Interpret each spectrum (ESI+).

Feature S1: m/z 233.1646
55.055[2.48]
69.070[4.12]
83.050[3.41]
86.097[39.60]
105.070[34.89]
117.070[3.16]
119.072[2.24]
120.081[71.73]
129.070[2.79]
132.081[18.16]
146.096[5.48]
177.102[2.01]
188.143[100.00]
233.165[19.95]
Composition C14H21N2O+; not identified further. Likely class: Carboxylic acids and derivatives. Eluted at 174 s.
Annotated peaks: 69.070 C5H9+ | 86.097 C5H12N+ | 105.070 C8H9+ | 120.081 C8H10N+ | 132.081 C9H10N+ | 146.096 C10H12N+ loss of C4H9NO | 188.143 C13H18N+ loss of CH3NO | 233.165 precursor

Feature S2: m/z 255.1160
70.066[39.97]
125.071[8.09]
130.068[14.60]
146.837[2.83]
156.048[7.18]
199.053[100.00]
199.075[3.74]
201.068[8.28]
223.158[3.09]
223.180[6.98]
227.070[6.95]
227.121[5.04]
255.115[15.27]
Composition C12H19N2O2S+; not identified further. Eluted at 172 s.
Annotated peaks: 70.066 C4H8N+ | 125.071 C6H9N2O+ | 130.068 C6H12NS+ | 156.048 C7H10NOS+ loss of C5H9NO | 199.053 C8H11N2O2S+ loss of C4H8 | 201.068 C8H13N2O2S+ loss of C4H6 | 227.121 C11H19N2OS+ loss of CO | 255.115 precursor

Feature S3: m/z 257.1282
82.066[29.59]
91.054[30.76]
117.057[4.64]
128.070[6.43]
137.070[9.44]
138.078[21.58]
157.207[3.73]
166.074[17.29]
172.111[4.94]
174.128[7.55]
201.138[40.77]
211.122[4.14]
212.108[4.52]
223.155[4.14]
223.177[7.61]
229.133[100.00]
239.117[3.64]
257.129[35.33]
Composition C15H17N2O2+; not identified further. Likely class: Carboxylic acids and derivatives. Eluted at 159 s.
Annotated peaks: 82.066 C5H8N+ | 91.054 C7H7+ | 128.070 C6H10NO2+ | 137.070 C7H9N2O+ | 138.078 C7H10N2O+• | 166.074 C8H10N2O2+• | 172.111 C12H14N+ loss of C3H3NO2 | 174.128 C12H16N+ loss of C3HNO2 | 201.138 C13H17N2+ loss of C2O2 | 211.122 C14H15N2+ loss of CH2O2 | 212.108 C14H14NO+ loss of CH3NO | 229.133 C14H17N2O+ loss of CO | 257.129 precursor

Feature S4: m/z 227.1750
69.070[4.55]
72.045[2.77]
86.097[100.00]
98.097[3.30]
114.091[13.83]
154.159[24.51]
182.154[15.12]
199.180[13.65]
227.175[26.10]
Composition C12H23N2O2+; not identified further. Likely class: Carboxylic acids and derivatives. Eluted at 163 s.
Annotated peaks: 69.070 C5H9+ | 86.097 C5H12N+ | 114.091 C6H12NO+ | 154.159 C10H20N+ loss of C2H3NO2 | 182.154 C11H20NO+ loss of CH3NO | 199.180 C11H23N2O+ loss of CO | 227.175 precursor

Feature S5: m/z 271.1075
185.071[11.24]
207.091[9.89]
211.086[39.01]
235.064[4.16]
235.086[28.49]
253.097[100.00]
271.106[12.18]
C15H15N2O3+; most likely C15H14N2O3 as [M+H]+. No structure assigned. Eluted at 176 s.
Annotated peaks: 185.071 C11H9N2O+ loss of C4H6O2 | 207.091 C14H11N2+ loss of CH2O2 + H2O | 211.086 C13H11N2O+ loss of C2H4O2 | 235.086 C15H11N2O+ loss of 2 H2O | 253.097 C15H13N2O2+ loss of H2O | 271.106 precursor

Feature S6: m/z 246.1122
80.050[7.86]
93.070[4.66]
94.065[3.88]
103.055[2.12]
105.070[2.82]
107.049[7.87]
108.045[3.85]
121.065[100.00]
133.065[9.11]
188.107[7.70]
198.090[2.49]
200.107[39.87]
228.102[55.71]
Composition C14H16NO3+; not identified further. Eluted at 164 s.
Annotated peaks: 80.050 C5H6N+ | 93.070 C7H9+ | 107.049 C7H7O+ | 121.065 C8H9O+ | 133.065 C9H9O+ | 188.107 C12H14NO+ loss of C2H2O2 | 200.107 C13H14NO+ loss of CH2O2 | 228.102 C14H14NO2+ loss of H2O

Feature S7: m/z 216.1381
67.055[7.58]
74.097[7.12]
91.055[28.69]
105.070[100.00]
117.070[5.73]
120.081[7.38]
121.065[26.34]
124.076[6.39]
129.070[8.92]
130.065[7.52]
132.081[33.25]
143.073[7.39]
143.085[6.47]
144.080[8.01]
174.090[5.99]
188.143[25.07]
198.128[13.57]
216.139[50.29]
Composition C14H18NO+; not identified further. Eluted at 174 s.
Annotated peaks: 67.055 C5H7+ | 74.097 C4H12N+ | 91.055 C7H7+ | 105.070 C8H9+ | 117.070 C9H9+ loss of C5H9NO | 120.081 C8H10N+ loss of C6H8O | 121.065 C8H9O+ loss of C6H9N | 124.076 C7H10NO+ loss of C7H8 | 129.070 C10H9+ loss of C4H9NO | 130.065 C9H8N+ loss of C5H10O | 132.081 C9H10N+ loss of C5H8O | 143.085 C11H11+ loss of C3H7NO | 144.080 C10H10N+ loss of C4H8O | 188.143 C13H18N+ loss of CO | 198.128 C14H16N+ loss of H2O | 216.139 precursor

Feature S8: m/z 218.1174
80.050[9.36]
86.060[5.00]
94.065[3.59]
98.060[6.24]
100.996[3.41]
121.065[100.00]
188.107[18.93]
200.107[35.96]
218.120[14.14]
C13H16NO2+; most likely C13H15NO2 as [M+H]+. No structure assigned. Eluted at 162 s.
Annotated peaks: 80.050 C5H6N+ | 86.060 C4H8NO+ | 98.060 C5H8NO+ | 121.065 C8H9O+ loss of C5H7NO | 188.107 C12H14NO+ loss of CH2O | 200.107 C13H14NO+ loss of H2O | 218.120 precursor
Candidates for C13H15NO2 [M+H]+, with the chance of each: OCc1cccn1CCc1ccc(O)cc1 (in silico) 14% | [4-[[3-(hydroxymethyl)pyrrol-1-yl]methyl]phenyl]methanol, OCc1ccc(Cn2ccc(CO)c2)cc1 5% | not listed 81%

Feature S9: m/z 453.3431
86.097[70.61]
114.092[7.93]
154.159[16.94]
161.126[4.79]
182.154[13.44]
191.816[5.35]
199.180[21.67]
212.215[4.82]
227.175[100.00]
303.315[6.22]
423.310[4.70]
Composition C24H45N4O4+; not identified further. Eluted at 161 s.
Annotated peaks: 86.097 C5H12N+ | 114.092 C6H12NO+ | 154.159 C10H20N+ | 182.154 C11H20NO+ | 199.180 C11H23N2O+ | 227.175 C12H23N2O2+

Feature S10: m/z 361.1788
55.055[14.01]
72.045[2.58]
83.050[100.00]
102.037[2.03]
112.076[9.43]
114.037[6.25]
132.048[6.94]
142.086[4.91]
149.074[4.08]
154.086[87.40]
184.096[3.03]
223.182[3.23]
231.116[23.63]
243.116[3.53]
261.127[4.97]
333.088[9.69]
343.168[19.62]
C16H29N2O5S+; most likely C16H28N2O5S as [M+H]+. No structure assigned. Eluted at 175 s.
Annotated peaks: 55.055 C4H7+ | 83.050 C5H7O+ | 112.076 C6H10NO+ | 114.037 C5H8NS+ | 132.048 C5H10NOS+ | 142.086 C7H12NO2+ | 149.074 C5H13N2OS+ | 154.086 C8H12NO2+ | 231.116 C10H19N2O2S+ | 261.127 C11H21N2O3S+ | 343.168 C16H27N2O4S+ loss of H2O

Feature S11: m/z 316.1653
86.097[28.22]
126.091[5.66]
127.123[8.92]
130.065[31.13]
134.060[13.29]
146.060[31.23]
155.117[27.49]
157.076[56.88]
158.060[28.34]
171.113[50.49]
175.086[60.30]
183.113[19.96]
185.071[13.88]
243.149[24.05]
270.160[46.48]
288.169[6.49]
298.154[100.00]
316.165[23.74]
C17H21N3O3, [M+H]+, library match (level 2). SMILES CC(C)CC1NC(=O)C2CC3(O)c4ccccc4NC3N2C1=O No standard was run, so an isomer is possible. Eluted at 161 s.
Annotated peaks: 86.097 C5H12N+ | 126.091 C7H12NO+ | 127.123 C7H15N2+ | 130.065 C9H8N+ | 134.060 C8H8NO+ | 146.060 C9H8NO+ | 155.117 C8H15N2O+ | 157.076 C10H9N2+ | 158.060 C10H8NO+ | 171.113 C8H15N2O2+ | 175.086 C10H11N2O+ | 183.113 C9H15N2O2+ | 185.071 C11H9N2O+ | 243.149 C15H19N2O+ loss of C2H3NO2 | 270.160 C16H20N3O+ loss of CH2O2 | 298.154 C17H20N3O2+ loss of H2O | 316.165 precursor

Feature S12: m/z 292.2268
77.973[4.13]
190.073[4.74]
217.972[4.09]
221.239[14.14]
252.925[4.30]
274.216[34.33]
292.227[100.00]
Composition C18H30NO2+; not identified further. Eluted at 178 s.
Annotated peaks: 274.216 C18H28NO+ loss of H2O | 292.227 precursor

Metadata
Organism: Pseudomonas donghuensis
Instrument: Q Exactive HF
Run details: strain: SVBP6
Dataset: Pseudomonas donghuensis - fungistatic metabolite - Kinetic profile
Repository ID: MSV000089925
